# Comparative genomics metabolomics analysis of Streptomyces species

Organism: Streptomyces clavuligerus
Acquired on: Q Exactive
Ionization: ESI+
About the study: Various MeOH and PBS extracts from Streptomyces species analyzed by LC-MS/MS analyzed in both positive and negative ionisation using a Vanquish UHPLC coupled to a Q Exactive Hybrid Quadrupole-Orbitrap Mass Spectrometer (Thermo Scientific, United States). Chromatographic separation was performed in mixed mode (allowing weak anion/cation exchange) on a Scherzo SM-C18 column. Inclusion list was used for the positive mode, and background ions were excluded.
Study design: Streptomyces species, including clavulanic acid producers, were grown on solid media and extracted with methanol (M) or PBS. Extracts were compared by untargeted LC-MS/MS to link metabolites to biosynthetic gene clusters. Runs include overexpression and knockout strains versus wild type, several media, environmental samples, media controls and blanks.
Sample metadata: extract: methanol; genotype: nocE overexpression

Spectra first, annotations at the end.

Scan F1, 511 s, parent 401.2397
big peaks (25-100%):
201.1234 [C9H17N2O3+] 84.0813 [C5H10N+] 102.0917 [C5H12NO+] 401.2383 [precursor] 261.1267 100.0397 [C4H6NO2+] 70.0658 [C4H8N+]
mid-size peaks (5-25%):
86.0970 [C5H12N+] 165.1022 [C9H13N2O+] 183.1127 [C9H15N2O2+]
Scan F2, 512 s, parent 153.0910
big peaks (25-100%):
95.0860 [C7H11+] 109.1015 [C8H13+] 137.0961 93.0704 [C7H9+] 119.0857 137.0598 [C8H9O2+] 109.0651 [C7H9O+]
mid-size peaks (5-25%):
91.0547 [C7H7+] 81.0704 [C6H9+] 71.0498 [C4H7O+]
Scan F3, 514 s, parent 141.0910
big peaks (25-100%):
95.0860 [C7H11+] 81.0704 [C6H9+] 123.0805 [C8H11O+] 123.0442
mid-size peaks (5-25%):
113.0712 95.0496 [C6H7O+] 97.0652 [C6H9O+] 99.0444 [C5H7O2+] 71.0498 [C4H7O+] 79.0548 [C6H7+]
Scan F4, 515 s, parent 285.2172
big peaks (25-100%):
240.1957 [C14H26NO2+] 222.1852 [C14H24NO+]
mid-size peaks (5-25%):
285.2174 [precursor] 241.1181 95.0860 [C7H11+] 194.1904 [C13H24N+] 239.2118 [C14H27N2O+] 109.1015 [C8H13+] 84.0813 [C5H10N+] 267.1134
Scan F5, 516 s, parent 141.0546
big peaks (25-100%):
141.0545 [precursor] 123.0441 [C7H7O2+]
mid-size peaks (5-25%):
95.0495 [C6H7O+]
small peaks (0-5%):
95.0859 99.0444 [C5H7O2+] 111.0079 [C5H3O3+] 126.0311 81.0704
Scan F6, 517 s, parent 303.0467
big peaks (25-100%):
156.0351 [C6H8N2OS+•] 261.0361 [C9H13N2O3S2+] 186.9994 [C6H7N2OS2+]
mid-size peaks (5-25%):
141.0116 [C5H5N2OS+] 303.0467 [precursor] 285.0362 [C11H13N2O3S2+] 84.0813 [C5H10N+] 171.9758 212.0071
small peaks (0-5%):
155.0274 [C6H7N2OS+]
Scan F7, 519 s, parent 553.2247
big peaks (25-100%):
129.0660 [C5H9N2O2+] 136.0758 [C8H10NO+] 290.1459 [C10H20N5O5+] 233.1245 [C8H17N4O4+] 162.0873 [C5H12N3O3+] 392.1452 [C18H22N3O7+] 141.0659 [C6H9N2O2+] 105.0661 [C3H9N2O2+] 70.0658 [C4H8N+] 259.1038 [C9H15N4O5+]
Scan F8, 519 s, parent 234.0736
big peaks (25-100%):
152.0706 [C8H10NO2+] 174.0526 [C8H9NNaO2+] 110.0604 [C6H8NO+] 234.0738 [precursor]
mid-size peaks (5-25%):
83.0497 [C5H7O+] 216.1750 82.0658 [C5H8N+] 120.0657 [C4H10NO3+] 74.0607 [C3H8NO+] 158.0963

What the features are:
F1 (401.2397): [M+H]+ of C18H32N4O6. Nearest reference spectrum Bisucaberin, O=C1CCC(=O)N(O)CCCCCNC(=O)CCC(=O)N(O)CCCCCN1; the fit is partial, so an isomer is as likely.
F2 (153.0910): Composition C9H13O2+; not identified further.
F3 (141.0910): Composition C8H13O2+; not identified further.
F4 (285.2172): Tentative composition C15H29N2O3+.
F5 (141.0546): Composition C7H9O3+; not identified further. Possibly formed in the source.
F6 (303.0467): Likely formula C11H14N2O4S2 ([M+H]+, ion C11H15N2O4S2+).
F7 (553.2247): Likely formula C23H32N6O10 ([M+H]+, ion C23H33N6O10+). Class: Peptidomimetics.
F8 (234.0736): Likely formula C10H13NO4 ([M+Na]+, ion C10H13NNaO4+).
